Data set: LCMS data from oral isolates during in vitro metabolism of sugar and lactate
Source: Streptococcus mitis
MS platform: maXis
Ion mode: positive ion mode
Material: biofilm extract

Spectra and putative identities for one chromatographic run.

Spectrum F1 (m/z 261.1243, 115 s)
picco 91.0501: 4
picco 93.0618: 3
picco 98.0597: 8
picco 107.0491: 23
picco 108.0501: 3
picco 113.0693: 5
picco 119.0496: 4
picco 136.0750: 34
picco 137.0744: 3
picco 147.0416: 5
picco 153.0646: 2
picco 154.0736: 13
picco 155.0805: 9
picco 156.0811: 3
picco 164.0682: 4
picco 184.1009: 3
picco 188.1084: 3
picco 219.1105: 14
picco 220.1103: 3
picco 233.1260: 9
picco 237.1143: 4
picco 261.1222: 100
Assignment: [M+H]+ of C14H16N2O3. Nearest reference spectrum cyclo(tyrosyl-prolyl), O=C1C(Cc2ccc(O)cc2)N=C(O)C2CCCN12; the fit is partial, so an isomer is as likely. (Carboxylic acids and derivatives).
Fragment ions: 261.1222 = precursor; 233.1260 = C13H17N2O2+; 188.1084 = C12H14NO+; 155.0805 = C7H11N2O2+; 153.0646 = C7H9N2O2+; 136.0750 = C8H10NO+; 119.0496 = C8H7O+; 113.0693 = C5H9N2O+; 107.0491 = C7H7O+; 98.0597 = C5H8NO+; 91.0501 = C2H7N2O2+

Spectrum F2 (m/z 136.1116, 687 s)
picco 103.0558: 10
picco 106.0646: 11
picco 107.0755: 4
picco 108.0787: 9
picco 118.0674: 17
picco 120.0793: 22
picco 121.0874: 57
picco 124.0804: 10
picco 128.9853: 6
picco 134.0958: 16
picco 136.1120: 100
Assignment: Composition C9H14N+; not identified further.
Fragment ions: 136.1120 = precursor; 120.0793 = C8H10N+; 108.0787 = C7H10N+; 106.0646 = C7H8N+

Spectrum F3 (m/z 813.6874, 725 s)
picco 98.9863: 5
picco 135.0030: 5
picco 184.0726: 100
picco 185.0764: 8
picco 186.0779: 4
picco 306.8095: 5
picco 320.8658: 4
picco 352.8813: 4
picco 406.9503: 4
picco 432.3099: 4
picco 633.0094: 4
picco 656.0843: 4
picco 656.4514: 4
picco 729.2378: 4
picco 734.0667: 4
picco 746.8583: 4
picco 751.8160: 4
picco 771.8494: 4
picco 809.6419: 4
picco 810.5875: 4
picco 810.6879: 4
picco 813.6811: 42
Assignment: sphingomyelin; SM 42:2;O2; C47H93N2O6P; [M+H]+.
Fragment ions: 813.6811 = precursor; 184.0726 = C5H15NO4P+

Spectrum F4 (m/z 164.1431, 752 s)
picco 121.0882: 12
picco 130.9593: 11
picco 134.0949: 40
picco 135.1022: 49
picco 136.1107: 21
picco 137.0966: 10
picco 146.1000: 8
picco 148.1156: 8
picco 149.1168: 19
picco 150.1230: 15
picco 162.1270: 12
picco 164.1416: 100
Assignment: C11H18N+; most likely C11H17N as [M+H]+. No structure assigned.
Fragment ions: 164.1416 = precursor; 136.1107 = C9H14N+; 134.0949 = C9H12N+

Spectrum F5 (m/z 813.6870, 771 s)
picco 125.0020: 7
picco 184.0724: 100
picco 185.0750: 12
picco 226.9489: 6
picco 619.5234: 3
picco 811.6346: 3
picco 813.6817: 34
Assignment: sphingomyelin; SM 42:2;O2; C47H93N2O6P; [M+H]+.
Fragment ions: 813.6817 = precursor; 184.0724 = C5H15NO4P+

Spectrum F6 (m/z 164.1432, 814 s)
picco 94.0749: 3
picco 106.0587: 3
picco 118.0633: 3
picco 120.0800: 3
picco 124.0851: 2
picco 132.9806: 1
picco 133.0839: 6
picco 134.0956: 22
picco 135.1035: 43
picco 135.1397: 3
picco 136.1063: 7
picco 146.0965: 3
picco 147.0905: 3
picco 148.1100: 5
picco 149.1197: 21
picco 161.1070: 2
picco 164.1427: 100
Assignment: C11H18N+; most likely C11H17N as [M+H]+. No structure assigned.
Fragment ions: 164.1427 = precursor; 148.1100 = C10H14N+; 134.0956 = C9H12N+; 120.0800 = C8H10N+

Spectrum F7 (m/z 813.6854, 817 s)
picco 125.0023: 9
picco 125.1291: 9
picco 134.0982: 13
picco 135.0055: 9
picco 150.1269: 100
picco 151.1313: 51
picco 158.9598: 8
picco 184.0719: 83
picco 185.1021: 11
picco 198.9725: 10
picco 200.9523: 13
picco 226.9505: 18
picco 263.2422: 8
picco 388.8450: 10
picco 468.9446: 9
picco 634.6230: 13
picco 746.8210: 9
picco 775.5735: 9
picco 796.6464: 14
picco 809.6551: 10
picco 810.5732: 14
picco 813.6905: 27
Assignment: sphingomyelin; SM 42:2;O2; C47H93N2O6P; [M+H]+. Only the total of carbons and double bonds is known.
Fragment ions: 813.6905 = precursor; 634.6230 = C45H80N+; 184.0719 = C5H15NO4P+; 158.9598 = C3N2O4P+; 150.1269 = C10H16N+

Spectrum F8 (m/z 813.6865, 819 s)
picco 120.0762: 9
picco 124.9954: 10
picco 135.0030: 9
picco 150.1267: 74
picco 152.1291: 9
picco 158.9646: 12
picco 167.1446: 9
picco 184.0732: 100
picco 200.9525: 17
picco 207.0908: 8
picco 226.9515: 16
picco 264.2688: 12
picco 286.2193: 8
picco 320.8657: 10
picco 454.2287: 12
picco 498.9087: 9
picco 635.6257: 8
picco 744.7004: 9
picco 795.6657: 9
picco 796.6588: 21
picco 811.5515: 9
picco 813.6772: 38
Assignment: Fragments are those of a sphingomyelin. Mass fits SM 42:2;O2, C47H93N2O6P, as [M+H]+.
Fragment ions: 813.6772 = precursor; 796.6588 = C47H91NO6P+; 795.6657 = C47H92N2O5P+; 286.2193 = C19H28NO+; 264.2688 = C18H34N+; 167.1446 = C11H19O+; 150.1267 = C10H16N+
